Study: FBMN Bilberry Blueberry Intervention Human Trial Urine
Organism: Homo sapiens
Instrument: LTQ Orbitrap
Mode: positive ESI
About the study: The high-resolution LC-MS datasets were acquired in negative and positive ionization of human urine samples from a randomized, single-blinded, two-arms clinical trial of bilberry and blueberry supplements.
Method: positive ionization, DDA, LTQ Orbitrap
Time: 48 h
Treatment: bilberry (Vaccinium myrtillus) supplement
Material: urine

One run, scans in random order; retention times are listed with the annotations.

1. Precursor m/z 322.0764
large:
304.0659 [C11H14NO9+ (H2O lost)],286.0555 [C11H12NO8+ (2 H2O lost)],276.9538,276.0712 [C10H14NO8+ (CH2O2 lost)]
medium:
258.0600 [C10H12NO7+ (CH2O2 + H2O lost)],146.0524,145.0492 [C6H9O4+]
small:
315.1779,307.6927,262.7916,199.8265,191.7752,190.9210,190.8454,190.7937,170.9759,156.9857,143.0389,76.9231
Result: C11H16NO10+; most likely C11H15NO10 as [M+H]+. No structure assigned. (p = 0.93). It comes off at 1.34 min.

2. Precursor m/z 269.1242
large:
251.1135 [C11H15N4O3+ (H2O lost)],223.1187 [C10H15N4O2+ (CH2O2 lost)],156.0765 [C6H10N3O2+ (piece *NC(Cc1cnc[nH]1)C(=O)O)]
medium:
110.0710 [C5H8N3+ histidine immonium]
small:
252.0481,251.1501,140.0708,137.0649,136.0614,122.0711
Result: [M+H]+ of N-Acetyl-L-carnosine (C11H16N4O4); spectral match. CC(=O)NCCC(=O)NC(Cc1cnc[nH]1)C(=O)O. It comes off at 1.29 min.

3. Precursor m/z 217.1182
large:
199.1073 [C9H15N2O3+ (H2O lost)],172.0599 [C7H10NO4+ (C2H7N lost)],157.0968 [C7H13N2O2+ (C2H4O2 lost)],129.1017 [C6H13N2O+ (C3H4O3 lost)]
medium:
191.7688,190.8743,190.8471,190.7969,190.7713,175.1065 [C7H15N2O3+ (C2H2O lost)],171.1120 [C8H15N2O2+ (CH2O2 lost)],143.0338,130.0497 [C5H8NO3+ (C4H9NO lost)],112.0751 [C6H10NO+],70.9213
small:
190.9241,190.8975,190.8183,170.9637,76.9202,51.9111
Result: C9H17N2O4+; most likely C9H16N2O4 as [M+H]+. No structure assigned. Class: Carboxylic acids and derivatives. (p = 0.97). It comes off at 1.87 min.
Structure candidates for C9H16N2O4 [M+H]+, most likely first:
- N-acetyltheanine, CCNC(=O)CCC(NC(C)=O)C(=O)O 0.15
- none of these 0.85

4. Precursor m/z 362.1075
large:
194.0656 [C6H12NO6+],169.0491 [C8H9O4+]
medium:
345.0796 [C14H17O10+ (NH3 lost)],343.2513,262.8028,229.1181,201.1223,186.0759 [C8H12NO4+],151.0385 [C8H7O3+],143.0305
small:
353.1932,327.0696 [C14H15O9+ (H2O + NH3 lost)],315.2943,315.1182,307.6704,293.1584,283.9673,199.8239,199.7752,195.9010,191.0233,190.9269,190.9089,190.8811,190.8705,190.8490,190.8321,190.8011,167.1610,156.9773,125.0600,104.9415
Result: The ion is C14H20NO10+. (p = 0.92). It comes off at 2.51 min.

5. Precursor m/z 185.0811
large:
167.0698 [C9H11O3+ (H2O lost)],111.0436 [C6H7O2+ (C3H6O2 lost)]
medium:
157.0958,157.0712,156.9762,149.0606,143.0300,139.0753 [C8H11O2+ (CH2O2 lost)],137.0705,128.8631,127.0388 [C6H7O3+ (C3H6O lost)],125.0601 [C7H9O2+ (C2H4O2 lost)],121.0645 [C8H9O+ (CH2O2 + H2O lost)],110.0643,109.0279 [C6H5O2+ (C3H8O2 lost)],76.9186,70.9214,51.9159,51.9104
Result: The ion is C9H13O4+. (p = 0.98). It comes off at 1.74 min.

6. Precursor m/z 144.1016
large:
100.0753 [C5H10NO+ (C2H4O lost)]
medium:
129.0542,128.0702 [C6H10NO2+ (CH4 lost)],87.0436 [C4H7O2+ (C3H7N lost)]
small:
128.0814,111.0433,104.0701 [C4H10NO2+ (C3H4 lost)],86.0601 [C4H8NO+ (C3H6O lost)],82.0647 [C5H8N+ (C2H6O2 lost)],81.0330,76.9195,70.9210,51.9095
Result: The ion is C7H14NO2+. (p = 0.99). It comes off at 1.00 min.

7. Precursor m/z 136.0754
large:
119.0487 [C8H7O+ (NH3 lost)],91.0540 [C7H7+ (CH3NO lost)]
medium:
105.9498,94.9653,76.9222,70.9212,51.9157,51.9127
Result: The ion is C8H10NO+. (p = 1.00). It comes off at 1.37 min.

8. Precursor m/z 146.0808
large:
100.0753 [C5H10NO+ (CH2O2 lost)]
medium:
129.0544 [C6H9O3+ (NH3 lost)],128.0703 [C6H10NO2+ (H2O lost)]
small:
143.0367,82.0646,76.9225,70.9211,60.0806
Result: C6H12NO3+; most likely C6H11NO3 as [M+H]+. No structure assigned. Class: Carboxylic acids and derivatives. (p = 0.95). It comes off at 0.97 min.
Structure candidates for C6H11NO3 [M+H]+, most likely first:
- CN1CC(O)CC1C(=O)O 0.30
- O=C(O)C1CCC(O)CN1 0.09
- none of these 0.61

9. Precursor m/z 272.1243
large:
254.1134 [C11H16N3O4+ (H2O lost)],226.1181 [C10H16N3O3+ (CH2O2 lost)],197.0917 [C9H13N2O3+ (C2H5NO2 lost)]
medium:
262.8031,199.8249,190.9472,190.9076,190.8663,190.8107,190.7825,143.0284,70.9211
small:
253.2118,237.1564,174.1831,170.9723,141.9217,132.9800,95.0626,90.9335,76.9179
Result: C11H18N3O5+; most likely C11H17N3O5 as [M+H]+. No structure assigned. (p = 0.92). It comes off at 2.08 min.

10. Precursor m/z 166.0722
large:
149.0453 [C6H5N4O+ (NH3 lost)]
medium:
148.0465,124.0511 [C5H6N3O+ (CH2N2 lost)],120.0518
small:
156.9707,148.0752,143.0249,138.1030,76.9161,70.9212,51.9109
Result: C6H8N5O+; most likely C6H7N5O as [M+H]+. No structure assigned. (p = 0.97). It comes off at 1.32 min.
Structure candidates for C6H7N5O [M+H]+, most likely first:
- 7-MeG, Cn1cnc2nc(N)nc(O)c21 0.22
- 1-Methylguanine, Cn1c(N)nc2nc[nH]c2c1=O 0.05
- 9-Methylguanine, Cn1cnc2c(O)nc(N)nc21 0.04
- none of these 0.69
